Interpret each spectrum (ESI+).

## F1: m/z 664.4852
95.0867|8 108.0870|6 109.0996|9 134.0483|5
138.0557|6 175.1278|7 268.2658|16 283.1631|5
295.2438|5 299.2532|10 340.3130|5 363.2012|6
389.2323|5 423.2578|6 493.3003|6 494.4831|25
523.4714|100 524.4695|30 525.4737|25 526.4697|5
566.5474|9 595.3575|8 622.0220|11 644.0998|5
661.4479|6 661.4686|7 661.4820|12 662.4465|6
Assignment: [M+H]+ of PE 30:0, C35H70NO8P (rule-based lipid annotation). Retention 12.8 min.
Annotated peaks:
- 138.0557 C7H8NO2+
- 523.4714 C33H63O4+
- 524.4695 C32H62NO4+

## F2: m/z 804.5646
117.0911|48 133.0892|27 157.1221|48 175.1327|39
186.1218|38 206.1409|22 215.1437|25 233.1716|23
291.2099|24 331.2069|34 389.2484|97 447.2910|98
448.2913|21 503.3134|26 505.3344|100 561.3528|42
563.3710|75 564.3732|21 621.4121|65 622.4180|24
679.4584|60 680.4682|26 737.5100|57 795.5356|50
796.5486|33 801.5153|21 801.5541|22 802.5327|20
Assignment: Unknown. Retention 12.8 min.

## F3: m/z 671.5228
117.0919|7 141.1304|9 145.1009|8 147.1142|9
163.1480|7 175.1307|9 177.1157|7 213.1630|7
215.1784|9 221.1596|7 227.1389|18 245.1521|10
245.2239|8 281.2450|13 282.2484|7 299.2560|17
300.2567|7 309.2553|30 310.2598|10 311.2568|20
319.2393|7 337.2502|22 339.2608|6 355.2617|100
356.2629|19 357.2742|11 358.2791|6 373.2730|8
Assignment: Ion C42H71O6+, likely [M+H]+ of C42H70O6; structure open. Likely class: Steroids and steroid derivatives. Retention 12.9 min.
Annotated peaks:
- 117.0919 C6H13O2+
- 145.1009 C11H13+
- 163.1480 C12H19+
- 213.1630 C16H21+
- 215.1784 C16H23+
- 245.1521 C16H21O2+
- 299.2560 C18H35O3+
- 309.2553 C23H33+
- 311.2568 C19H35O3+
- 337.2502 C24H33O+
- 355.2617 C24H35O2+
- 373.2730 C24H37O3+

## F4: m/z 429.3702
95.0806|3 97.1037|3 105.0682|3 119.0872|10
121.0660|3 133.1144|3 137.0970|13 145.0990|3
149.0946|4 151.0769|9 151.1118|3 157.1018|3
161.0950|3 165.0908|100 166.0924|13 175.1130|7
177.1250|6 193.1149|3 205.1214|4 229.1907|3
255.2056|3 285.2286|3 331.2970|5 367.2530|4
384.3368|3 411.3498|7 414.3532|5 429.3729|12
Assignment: The ion is C29H49O2+. Retention 12.2 min.
Annotated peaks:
- 137.0970 C9H13O+
- 165.0908 C10H13O2+
- 205.1214 C13H17O2+
- 331.2970 C23H39O+ (C6H10O lost)
- 429.3729 C29H49O2+ precursor

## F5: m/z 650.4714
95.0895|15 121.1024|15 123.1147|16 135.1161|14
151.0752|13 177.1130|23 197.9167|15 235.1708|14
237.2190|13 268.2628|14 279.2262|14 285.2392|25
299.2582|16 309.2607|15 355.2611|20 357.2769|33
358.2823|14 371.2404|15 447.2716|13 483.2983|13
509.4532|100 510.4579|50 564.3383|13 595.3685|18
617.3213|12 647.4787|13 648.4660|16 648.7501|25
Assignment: phosphatidylethanolamine; PE 29:0; C34H68NO8P; [M+H]+. Retention 12.6 min.
Annotated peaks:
- 135.1161 C10H15+
- 151.0752 C9H11O2+
- 268.2628 C17H34NO+
- 299.2582 C18H35O3+
- 357.2769 C24H37O2+
- 509.4532 C32H61O4+

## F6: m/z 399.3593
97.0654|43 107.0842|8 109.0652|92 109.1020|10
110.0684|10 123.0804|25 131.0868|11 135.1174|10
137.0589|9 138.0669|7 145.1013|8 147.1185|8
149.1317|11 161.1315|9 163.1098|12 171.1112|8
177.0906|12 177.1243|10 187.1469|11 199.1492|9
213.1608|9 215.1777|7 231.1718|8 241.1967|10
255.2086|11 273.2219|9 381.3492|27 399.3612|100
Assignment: Ion C28H47O+, likely [M+H]+ of C28H46O; structure open. Likely class: Steroids and steroid derivatives. Retention 13.3 min.
Possible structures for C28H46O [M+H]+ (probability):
- 5-campestenone, CC(C)C(C)CCC(C)C1CCC2C3CC=C4CC(=O)CCC4(C)C3CCC12C, p=21%
- CCC(C)CCCC(C)C1CCC2C3CCC4=CC(=O)CCC4(C)C3CCC12C, p=13%
- CCC(CCCC1CCC2C3CCC4=CC(=O)CCC4(C)C3CCC12C)C(C)C, p=7%
- CC(C)CCCC(C)C1CCC2C3C(C)CC4=CC(=O)CCC4(C)C3CCC12C, p=6%
- CC(C)CCCC(C)C1CCC2(C)C3CCC4=CC(=O)CCC4(C)C3CCC12C, p=5%
- other, p=48%
Annotated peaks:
- 97.0654 C6H9O+
- 109.0652 C7H9O+
- 109.1020 C8H13+
- 123.0804 C8H11O+
- 135.1174 C10H15+
- 145.1013 C11H13+
- 149.1317 C11H17+
- 161.1315 C12H17+
- 187.1469 C14H19+
- 199.1492 C15H19+
- 273.2219 C19H29O+
- 381.3492 C28H45+ (H2O lost)
- 399.3612 C28H47O+ precursor

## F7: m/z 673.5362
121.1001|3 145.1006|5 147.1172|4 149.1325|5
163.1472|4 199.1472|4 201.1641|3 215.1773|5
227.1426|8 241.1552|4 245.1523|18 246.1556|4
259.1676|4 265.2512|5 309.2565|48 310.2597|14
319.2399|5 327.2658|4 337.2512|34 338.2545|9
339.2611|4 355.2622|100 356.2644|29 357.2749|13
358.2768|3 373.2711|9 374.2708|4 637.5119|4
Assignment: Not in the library, but it fragments like *OC1CCC2(C)C(C1)CC(O)C1C2CC(O)C2(C)C(C(C)CCC(=O)O)CCC12 with * = one 12:1 acyl chain offset by +84.0939 = +C6H12. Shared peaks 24, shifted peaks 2. Ion C42H73O6+, neutral C42H72O6. Probably C6H12 more (longer chain); the site is not known. The formula is firmer than the structure. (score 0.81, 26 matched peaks). Retention 12.8 min.
Annotated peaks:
- 145.1006 C11H13+
- 147.1172 C11H15+
- 163.1472 C12H19+
- 199.1472 C15H19+
- 201.1641 C15H21+
- 227.1426 C16H19O+
- 245.1523 C16H21O2+
- 259.1676 C17H23O2+
- 265.2512 C18H33O+
- 309.2565 C23H33+
- 319.2399 C24H31+
- 337.2512 C24H33O+
- 355.2622 C24H35O2+
- 373.2711 C24H37O3+

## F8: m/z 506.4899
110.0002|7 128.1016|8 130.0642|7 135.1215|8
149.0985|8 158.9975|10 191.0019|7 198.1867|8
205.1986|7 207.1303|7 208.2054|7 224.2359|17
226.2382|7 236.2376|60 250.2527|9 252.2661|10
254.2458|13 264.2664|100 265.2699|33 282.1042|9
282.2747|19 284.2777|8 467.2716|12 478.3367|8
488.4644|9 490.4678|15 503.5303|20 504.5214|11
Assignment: [M+H-H2O]+ of Cer 33:1;O2, C33H65NO3 (rule-based lipid annotation). Only the total of carbons and double bonds is known. Retention 13.5 min.
Annotated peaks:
- 208.2054 C14H26N+
- 224.2359 C15H30N+
- 236.2376 C16H30N+
- 250.2527 C17H32N+

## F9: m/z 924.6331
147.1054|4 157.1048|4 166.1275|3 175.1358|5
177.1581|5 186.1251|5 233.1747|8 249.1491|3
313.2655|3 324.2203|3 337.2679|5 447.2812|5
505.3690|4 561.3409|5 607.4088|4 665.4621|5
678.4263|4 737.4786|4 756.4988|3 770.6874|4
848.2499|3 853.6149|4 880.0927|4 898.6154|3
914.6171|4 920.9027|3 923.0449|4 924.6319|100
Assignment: No confident match or formula. Retention 13.3 min.

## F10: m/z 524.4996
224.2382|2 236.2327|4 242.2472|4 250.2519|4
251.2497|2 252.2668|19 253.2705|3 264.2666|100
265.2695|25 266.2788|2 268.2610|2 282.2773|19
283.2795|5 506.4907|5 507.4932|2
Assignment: Head-group and chain ions give ceramide: Cer 18:1;O2/15:0, C33H65NO3, [M+H]+. Double-bond positions are not determined. Retention 13.5 min.
Annotated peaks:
- 242.2472 C15H32NO+
- 252.2668 C17H34N+
- 264.2666 C18H34N+
- 282.2773 C18H36NO+
- 506.4907 C33H64NO2+ (H2O lost)

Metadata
Source: Homo sapiens
Acquired on: maXis
Material: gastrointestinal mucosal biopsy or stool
Method: aqueous extract, maXis
Title: Human dataset
MassIVE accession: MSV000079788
